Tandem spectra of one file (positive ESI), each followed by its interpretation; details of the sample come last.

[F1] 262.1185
peaks = [(161.1071, 999, "C10H13N2+"), (189.1019, 805, "C11H13N2O+ (C2H3NO2 lost)"), (144.0806, 528, "C10H10N+"), (244.1176, 449), (100.0760, 203, "C5H10NO+"), (208.0966, 199, "C11H14NO3+ (C2H2N2 lost)"), (112.0759, 145, "C6H10NO+"), (130.0649, 121, "C9H8N+"), (226.1070, 109), (74.0243, 92, "C2H4NO2+"), (159.0675, 92), (97.0286, 77, "C5H5O2+"), (196.0963, 64, "C10H14NO3+ (C3H2N2 lost)"), (158.0599, 55, "C10H8NO+"), (118.0653, 52, "C8H8N+"), (85.0288, 37), (245.0915, 35), (172.0749, 35), (244.0943, 34), (84.0813, 33), (109.0285, 31), (171.0917, 31)]
ID: Likely formula C13H15N3O3 ([M+H]+, ion C13H16N3O3+). (p = 0.96). Observed at 41 s.
Structure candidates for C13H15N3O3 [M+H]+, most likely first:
- 2-amino-3-[2-(1H-indol-3-yl)ethylamino]-3-oxopropanoic acid, NC(C(=O)O)C(=O)NCCc1c[nH]c2ccccc12: 0.32
- Glycyl-tryptophan, NCC(=O)NC(Cc1c[nH]c2ccccc12)C(=O)O: 0.09
- something else: 0.59

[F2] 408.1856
peaks = [(93.0703, 999, "C7H9+"), (121.0650, 681, "C8H9O+"), (79.0549, 514, "C6H7+"), (91.0547, 505, "C7H7+"), (408.1853, 500, "precursor"), (95.0494, 460, "C6H7O+"), (81.0341, 451, "C5H5O+"), (67.0551, 374, "C5H7+"), (195.1016, 341, "C11H15O3+"), (57.0343, 287, "C3H5O+"), (85.0288, 272, "C4H5O2+"), (105.0701, 261, "C8H9+"), (97.0288, 247, "C5H5O2+"), (83.0495, 239, "C5H7O+"), (81.0704, 239, "C6H9+"), (139.0751, 235, "C8H11O2+"), (97.0651, 205, "C6H9O+"), (103.0545, 200, "C8H7+"), (55.0186, 199, "C3H3O+"), (177.0909, 194, "C11H13O2+"), (69.0342, 188, "C4H5O+"), (109.0650, 185, "C7H9O+")]
ID: Likely formula C17H26O10 ([M+NH4]+, ion C17H30NO10+). (p = 0.97). Observed at 41 s.

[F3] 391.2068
peaks = [(355.1855, 999, "C17H27N2O6+ (2 H2O lost)"), (70.0658, 380, "C4H8N+"), (391.2086, 293, "precursor"), (373.1965, 284, "C17H29N2O7+ (H2O lost)"), (214.1072, 220, "C10H16NO4+"), (81.0341, 211, "C5H5O+"), (149.0230, 206, "C8H5O3+"), (230.1382, 191, "C11H20NO4+"), (196.0967, 188, "C10H14NO3+"), (208.0051, 186), (113.0599, 171, "C6H9O2+"), (229.1538, 149, "C11H21N2O3+"), (307.1645, 135, "C16H23N2O4+ (CH8O4 lost)"), (86.0968, 87, "C5H12N+"), (67.0550, 74, "C5H7+"), (232.1175, 62, "C10H18NO5+"), (116.0706, 62, "C5H10NO2+"), (212.1278, 59, "C11H18NO3+"), (178.0862, 57, "C10H12NO2+"), (164.1069, 56, "C10H14NO+"), (112.0757, 47, "C6H10NO+"), (71.0861, 46, "C5H11+")]
ID: Likely formula C17H30N2O8 ([M+H]+, ion C17H31N2O8+). Class: Carboxylic acids and derivatives. (p = 0.95). Observed at 42 s.
Structure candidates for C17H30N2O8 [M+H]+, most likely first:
- CC(C)CC(NC(=O)C1CCCN1CC(=O)C(O)C(O)C(O)CO)C(=O)O (in silico): 0.06
- CCC(C)C(NC(=O)C1CCCN1CC(=O)C(O)C(O)C(O)CO)C(=O)O (in silico): 0.05
- something else: 0.89

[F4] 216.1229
peaks = [(142.0497, 999, "C6H8NO3+ (C4H10O lost)"), (114.0551, 847, "C5H8NO2+"), (198.1125, 740, "C10H16NO3+ (H2O lost)"), (84.0449, 583, "C4H6NO+"), (158.0597, 438), (216.1227, 355, "precursor"), (130.0498, 321, "C5H8NO3+ (C5H10O lost)"), (156.1018, 242, "C8H14NO2+ (C2H4O2 lost)"), (69.0705, 155, "C5H9+"), (198.1313, 132), (68.0501, 109, "C4H6N+"), (170.1366, 107), (198.0745, 93), (170.0805, 88, "C8H12NO3+ (C2H6O lost)"), (156.0653, 78, "C7H10NO3+ (C3H8O lost)"), (86.0970, 71, "C5H12N+"), (142.1060, 70), (130.0649, 69, "C9H8N+ (CH10O4 lost)"), (87.1003, 61), (121.0649, 50, "C8H9O+ (C2H9NO3 lost)"), (85.0403, 49), (146.0258, 45)]
ID: Likely formula C10H17NO4 ([M+H]+, ion C10H18NO4+). (p = 0.94). Observed at 43 s.
Structure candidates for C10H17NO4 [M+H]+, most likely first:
- CC(C)(O)CCN1C(=O)CCC1C(=O)O: 0.24
- 1-(5-hydroxypentyl)-5-oxopyrrolidine-2-carboxylic acid, O=C(O)C1CCC(=O)N1CCCCCO: 0.06
- something else: 0.70

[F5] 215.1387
peaks = [(169.1333, 999, "C9H17N2O+ (CH2O2 lost)"), (86.0970, 850, "C5H12N+"), (215.1390, 658, "precursor"), (141.0657, 640, "C6H9N2O2+ (C4H10O lost)"), (141.1020, 601, "C7H13N2O+ (C3H6O2 lost)"), (197.1281, 559, "C10H17N2O2+ (H2O lost)"), (85.0402, 371, "C3H5N2O+"), (81.0342, 314, "C5H5O+"), (113.0711, 304, "C5H9N2O+"), (101.0713, 234, "C4H9N2O+"), (74.0607, 208, "C3H8NO+"), (187.1442, 196, "C9H19N2O2+ (CO lost)"), (56.0503, 183, "C3H6N+"), (69.0705, 174, "C5H9+"), (102.0916, 144, "C5H12NO+"), (58.0659, 133, "C3H8N+"), (197.0705, 125), (57.0706, 123, "C4H9+"), (141.1385, 108, "C8H17N2+ (C2H2O3 lost)"), (85.0764, 94, "C4H9N2+"), (127.0865, 88, "C6H11N2O+ (C4H8O2 lost)"), (197.0914, 83)]
ID: Likely formula C10H18N2O3 ([M+H]+, ion C10H19N2O3+). (p = 0.95). Observed at 43 s.
Structure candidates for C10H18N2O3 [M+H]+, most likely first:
- CC(C)CC1NC(=O)C(C(C)O)NC1=O: 0.23
- 3-butan-2-yl-6-(1-hydroxyethyl)piperazine-2,5-dione, CCC(C)C1NC(=O)C(C(C)O)NC1=O (in silico): 0.10
- CC(C)CC1NC(C(C)C(=O)O)NC1=O: 0.03
- something else: 0.64

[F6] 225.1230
peaks = [(207.1125, 999, "C11H15N2O2+ (H2O lost)"), (225.1234, 341, "precursor"), (181.0968, 255, "C9H13N2O2+ (C2H4O lost)"), (165.0655, 220, "C8H9N2O2+ (C3H8O lost)"), (179.1178, 142, "C10H15N2O+ (CH2O2 lost)"), (179.0809, 99, "C9H11N2O2+ (C2H6O lost)"), (175.9765, 54), (70.0657, 50, "C4H8N+"), (157.9656, 47)]
ID: Ion formula C11H17N2O3+; adduct and structure open. (p = 1.00). Observed at 43 s.

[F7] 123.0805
peaks = [(95.0859, 999, "C7H11+ (CO lost)"), (67.0550, 672, "C5H7+ (C3H4O lost)"), (93.0703, 521, "C7H9+ (CH2O lost)"), (123.0804, 501, "precursor"), (95.0495, 169, "C6H7O+ (C2H4 lost)"), (105.0701, 165, "C8H9+ (H2O lost)"), (81.0341, 164, "C5H5O+ (C3H6 lost)"), (91.0547, 136, "C7H7+ (CH4O lost)"), (55.0551, 130, "C4H7+ (C4H4O lost)"), (81.0704, 118, "C6H9+ (C2H2O lost)"), (79.0549, 98, "C6H7+ (C2H4O lost)"), (88.0236, 79), (79.0185, 75, "C5H3O+ (C3H8 lost)"), (56.9656, 53), (53.0394, 42, "C4H5+ (C4H6O lost)")]
ID: Ion formula C8H11O+; adduct and structure open. (p = 1.00). Observed at 44 s.

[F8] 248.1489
peaks = [(95.0496, 999, "C6H7O+"), (93.0703, 813, "C7H9+"), (79.0548, 769, "C6H7+"), (67.0550, 761, "C5H7+"), (81.0704, 702, "C6H9+"), (97.0652, 647, "C6H9O+"), (81.0340, 569, "C5H5O+"), (109.0650, 474, "C7H9O+"), (83.0496, 364, "C5H7O+"), (121.0646, 351, "C8H9O+"), (91.0546, 320, "C7H7+"), (195.1011, 277, "C11H15O3+ (2 H2O + NH3 lost)"), (105.0701, 263, "C8H9+"), (107.0494, 227, "C7H7O+"), (55.0186, 220, "C3H3O+"), (139.0752, 206, "C8H11O2+"), (71.0497, 171, "C4H7O+"), (135.0801, 165, "C9H11O+"), (69.0341, 164, "C4H5O+"), (103.0543, 143, "C8H7+"), (57.0342, 130, "C3H5O+"), (125.0596, 114, "C7H9O2+")]
ID: Likely formula C11H18O5 ([M+NH4]+, ion C11H22NO5+). (p = 0.97). Observed at 44 s.

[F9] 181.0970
peaks = [(82.0657, 999, "C5H8N+ (C4H5NO2 lost)"), (153.1021, 371, "C8H13N2O+ (CO lost)"), (181.0974, 104, "precursor"), (125.1074, 94, "C7H13N2+ (C2O2 lost)"), (111.9684, 57), (135.0806, 46), (129.9784, 45), (93.0702, 35), (84.0813, 30)]
ID: Ion formula C9H13N2O2+; adduct and structure open. Another ion of the same compound would help confirm this. (p = 0.93). Observed at 44 s.

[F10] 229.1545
peaks = [(70.0658, 999, "C4H8N+"), (116.0707, 633, "C5H10NO2+"), (211.1437, 582, "C11H19N2O2+ (H2O lost)"), (86.0970, 565, "C5H12N+"), (152.1069, 308, "C9H14NO+ (C2H7NO2 lost)"), (112.0759, 249, "C6H10NO+"), (229.1545, 227, "precursor"), (72.0815, 203, "C4H10N+"), (183.1127, 177, "C9H15N2O2+ (C2H6O lost)"), (84.0449, 135, "C4H6NO+"), (151.1228, 124, "C9H15N2+ (C2H6O3 lost)"), (212.1109, 100), (169.1337, 88, "C9H17N2O+ (C2H4O2 lost)"), (121.0647, 51, "C8H9O+"), (69.0705, 49, "C5H9+"), (118.0860, 48, "C5H12NO2+"), (140.1072, 48, "C8H14NO+ (C3H7NO2 lost)"), (111.0804, 44, "C7H11O+"), (81.0706, 42, "C6H9+"), (201.1224, 38), (142.1058, 37), (80.9168, 36)]
ID: Ion formula C11H21N2O3+; adduct and structure open. Class: Carboxylic acids and derivatives. (p = 1.00). Observed at 45 s.

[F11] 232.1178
peaks = [(85.0289, 999, "C4H5O2+"), (113.0599, 433, "C6H9O2+"), (173.0806, 145, "C8H13O4+ (C2H5NO lost)"), (67.0550, 130, "C5H7+"), (60.0816, 95, "C3H10N+"), (85.0653, 87, "C5H9O+"), (95.0496, 62, "C6H7O+"), (71.0498, 45, "C4H7O+"), (102.0553, 42, "C4H8NO2+")]
ID: Ion formula C10H18NO5+; adduct and structure open. (p = 0.99). Observed at 46 s.

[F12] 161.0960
peaks = [(161.0958, 999, "precursor"), (143.0853, 690, "C11H11+ (H2O lost)"), (105.0701, 620, "C8H9+ (C3H4O lost)"), (128.0620, 495, "C10H8+•"), (91.0547, 409, "C7H7+ (C4H6O lost)"), (119.0856, 379, "C9H11+ (C2H2O lost)"), (133.1012, 287, "C10H13+ (CO lost)"), (117.0699, 204, "C9H9+ (C2H4O lost)"), (79.0549, 154, "C6H7+ (C5H6O lost)"), (131.0853, 148, "C10H11+ (CH2O lost)"), (133.0648, 118, "C9H9O+ (C2H4 lost)"), (146.0722, 99, "C10H10O+•"), (55.0186, 87, "C3H3O+"), (95.0496, 78, "C6H7O+ (C5H6 lost)"), (93.0701, 73, "C7H9+ (C4H4O lost)"), (67.0548, 73, "C5H7+ (C6H6O lost)"), (115.0541, 72, "C9H7+ (C2H6O lost)"), (132.0570, 57), (107.0492, 53, "C7H7O+ (C4H6 lost)"), (145.0646, 45, "C10H9O+ (CH4 lost)"), (72.0813, 41), (81.0339, 41, "C5H5O+ (C6H8 lost)")]
ID: Ion formula C11H13O+; adduct and structure open. (p = 1.00). Observed at 46 s.

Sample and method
Organism: Solanum tuberosum
Instrument: Orbitrap
This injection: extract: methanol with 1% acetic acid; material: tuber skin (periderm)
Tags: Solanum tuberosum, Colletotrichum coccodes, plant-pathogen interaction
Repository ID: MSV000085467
